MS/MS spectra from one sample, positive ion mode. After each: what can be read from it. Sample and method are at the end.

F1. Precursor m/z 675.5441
86.0948: 0.078 (C5H12N+); 89.0605: 0.074
139.1445: 0.062; 147.0651: 0.064
153.1537: 0.062; 171.0849: 0.073
171.1369: 0.106 (C10H19O2+); 181.0280: 0.063
184.0721: 1.000; 185.0773: 0.107
225.1150: 0.076; 239.0914: 0.093
273.1533: 0.058; 277.1465: 0.063
345.1624: 0.060; 360.1763: 0.086
373.1175: 0.074; 395.8554: 0.065
414.3307: 0.058; 526.5789: 0.078
546.3627: 0.076; 551.2151: 0.065
[M+H]+ of SM 32:1;O2, C37H75N2O6P (rule-based lipid annotation). Elutes at 7.5 min.

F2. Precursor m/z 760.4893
167.9825: 0.080; 175.1340: 0.081
184.0728: 0.187; 185.0815: 0.049 (C9H13O4+)
185.9899: 0.088; 213.1166: 0.050
277.1735: 0.053; 280.1335: 0.053 (C18H18NO2+)
287.6898: 0.059; 295.0257: 0.057
311.3059: 0.055; 320.1148: 0.054
419.2462: 0.048; 429.2859: 0.051
478.2346: 0.064 (C25H37NO6P+); 484.2783: 0.052 (C25H43NO6P+)
565.5334: 0.048 (C40H69O+); 601.5256: 0.062
619.5232: 0.049; 699.5483: 0.048
756.9972: 0.048; 760.4901: 1.000 (C43H71NO8P+ (precursor))
Level 4: C43H71NO8P+. Elutes at 10.7 min.

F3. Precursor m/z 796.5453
86.0928: 0.108; 146.9764: 0.151
174.0171: 0.107; 184.0742: 1.000
263.1306: 0.096; 264.2669: 0.114
274.1822: 0.107; 591.9708: 0.107
613.4827: 0.766; 614.4810: 0.493
615.4957: 0.224; 616.4878: 0.171
735.4622: 0.102; 736.4651: 0.107
737.4744: 0.910 (C39H71NaO9P+ (loss of C3H9N)); 738.4727: 0.534
739.4800: 0.540 (C39H73NaO9P+ (loss of C3H7N)); 763.4840: 0.131
778.5195: 0.113; 794.5184: 0.131
794.5989: 0.197; 796.5451: 0.816 (C42H80NNaO9P+ (precursor))
Ion formula C42H80NNaO9P+; adduct and structure open. Likely class: Glycerophospholipids. Estimated probability 0.98. Elutes at 8.9 min.

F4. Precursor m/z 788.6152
98.8573: 0.057; 102.8580: 0.055
104.1058: 0.056 (C5H14NO+); 113.1308: 0.055 (C8H17+)
117.0866: 0.061; 164.0093: 0.095 (C4H7NO4P+)
184.0748: 1.000; 185.0767: 0.131
277.2093: 0.058; 285.2196: 0.058 (C20H29O+)
305.2426: 0.064; 319.3392: 0.058
341.3394: 0.061 (C22H45O2+); 507.4328: 0.064
529.3558: 0.063; 562.5059: 0.068
605.5502: 0.225 (C39H73O4+); 606.5545: 0.209
677.6281: 0.060; 784.4721: 0.055
785.5883: 0.112; 786.5930: 0.154
PC 36:1, C44H86NO8P, [M+H]+; phosphatidylcholine by its class-specific fragments. Elutes at 9.9 min.

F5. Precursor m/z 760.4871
115.0739: 0.066 (C6H11O2+); 157.1005: 0.069 (C12H13+)
167.9838: 0.110; 175.1312: 0.064 (C9H19O3+)
184.0728: 0.280; 185.0759: 0.064
218.9189: 0.066; 246.1905: 0.072
259.2056: 0.065 (C18H27O+); 260.1731: 0.064
413.2244: 0.070; 414.2114: 0.090
435.1812: 0.066; 435.5356: 0.066
441.2382: 0.069 (C23H38O6P+); 463.3853: 0.081
478.2380: 0.165; 504.2414: 0.091
545.3833: 0.071; 589.4939: 0.082 (C41H65O2+)
758.5464: 0.080; 760.4884: 1.000 (C43H71NO8P+ (precursor))
The ion is best explained as C43H71NO8P+. Elutes at 10.6 min.

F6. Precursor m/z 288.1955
109.9165: 0.131; 117.0696: 0.123 (C9H9+)
133.0482: 0.097; 146.0606: 0.613 (C9H8NO+)
147.0653: 0.221; 148.0766: 0.095 (C9H10NO+)
158.0606: 0.112 (C10H8NO+); 159.0469: 0.107
161.0437: 0.097; 175.0619: 0.979
175.1122: 0.100 (C12H15O+); 176.0367: 0.114
176.0640: 0.316; 186.0547: 0.316
188.0700: 0.252 (C11H10NO2+); 189.0774: 0.097
195.0890: 0.107; 201.1212: 0.112
202.0809: 0.109; 275.0055: 0.123
286.1822: 0.131; 288.1948: 1.000 (C18H26NO2+ (precursor))
Ion formula C18H26NO2+; adduct and structure open. Likely class: Quinolines and derivatives. Estimated probability 0.96. Elutes at 9.2 min.

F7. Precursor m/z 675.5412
115.0801: 0.077; 135.0872: 0.104
135.1173: 0.112 (C10H15+); 153.1268: 0.075 (C10H17O+)
166.0624: 0.089 (C5H13NO3P+); 171.1343: 0.166
177.1043: 0.098; 181.1617: 0.078
183.8822: 0.075; 184.0731: 1.000
185.0703: 0.078 (C11H9N2O+); 199.1278: 0.100
201.0765: 0.086; 221.1408: 0.089
228.0984: 0.077 (C7H19NO5P+); 231.0834: 0.109
260.1631: 0.094 (C16H22NO2+); 293.1297: 0.086
416.2630: 0.081; 452.9472: 0.101
559.2105: 0.078; 643.2953: 0.091
[M+H]+ of SM 32:1;O2, C37H75N2O6P (rule-based lipid annotation). Elutes at 7.6 min.

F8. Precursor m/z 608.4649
104.1057: 0.079 (C5H14NO+); 124.9973: 0.093
154.1663: 0.090; 156.9905: 0.106 (C2H6O6P+)
173.0225: 0.081; 183.9819: 0.149
184.0723: 1.000; 218.0956: 0.089
225.1028: 0.096; 252.0603: 0.081 (C8H15NO6P+)
282.1525: 0.109; 304.2812: 0.099 (C17H38NO3+)
329.3125: 0.098; 406.2330: 0.093
425.3965: 0.172 (C27H53O3+); 461.2809: 0.079
462.3065: 0.079; 465.4405: 0.085
507.0922: 0.085; 549.1396: 0.082
606.4572: 0.115; 608.4631: 0.141
Fragments are those of a lysophosphatidylcholine. Mass fits LPC 24:0, C32H66NO7P, as [M+H]+. Branching and the place of the chain on the backbone are not determined. Elutes at 8.1 min.

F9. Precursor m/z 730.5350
117.0954: 0.090; 121.0979: 0.079
129.0696: 0.081 (C10H9+); 164.0037: 0.076
165.8674: 0.120; 166.0620: 0.078 (C5H13NO3P+)
184.0728: 1.000; 184.1191: 0.113
207.0993: 0.079 (C12H15O3+); 277.2144: 0.127 (C18H29O2+)
287.2571: 0.075 (C17H35O3+); 339.2888: 0.091 (C21H39O3+)
355.2805: 0.119 (C21H39O4+); 381.2993: 0.114 (C23H41O4+)
573.4854: 0.206 (C37H65O4+); 574.5154: 0.104 (C37H68NO3+)
589.4810: 0.426 (C37H65O5+); 591.4978: 0.086 (C37H67O5+)
591.8542: 0.090; 687.4421: 0.078
728.5126: 0.124; 728.7237: 0.079
Level 3: PC 32:2 | C40H76NO8P | [M+H]+. Elutes at 9.7 min.

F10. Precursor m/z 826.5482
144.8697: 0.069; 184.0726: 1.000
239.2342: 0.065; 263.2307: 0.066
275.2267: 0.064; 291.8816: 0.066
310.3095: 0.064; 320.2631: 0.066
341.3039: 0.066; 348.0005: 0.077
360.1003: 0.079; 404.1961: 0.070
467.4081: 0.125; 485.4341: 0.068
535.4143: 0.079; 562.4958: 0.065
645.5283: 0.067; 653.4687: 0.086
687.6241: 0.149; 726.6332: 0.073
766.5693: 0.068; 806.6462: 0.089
Unknown. Elutes at 9.4 min.

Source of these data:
Organism listed for the study: Homo sapiens
Instrument: maXis
Preparation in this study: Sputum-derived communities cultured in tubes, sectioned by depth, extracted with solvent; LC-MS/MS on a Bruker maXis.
Material: sputum culture section
Treatment: untreated
Dataset: 3D WinCF Tubes
Repository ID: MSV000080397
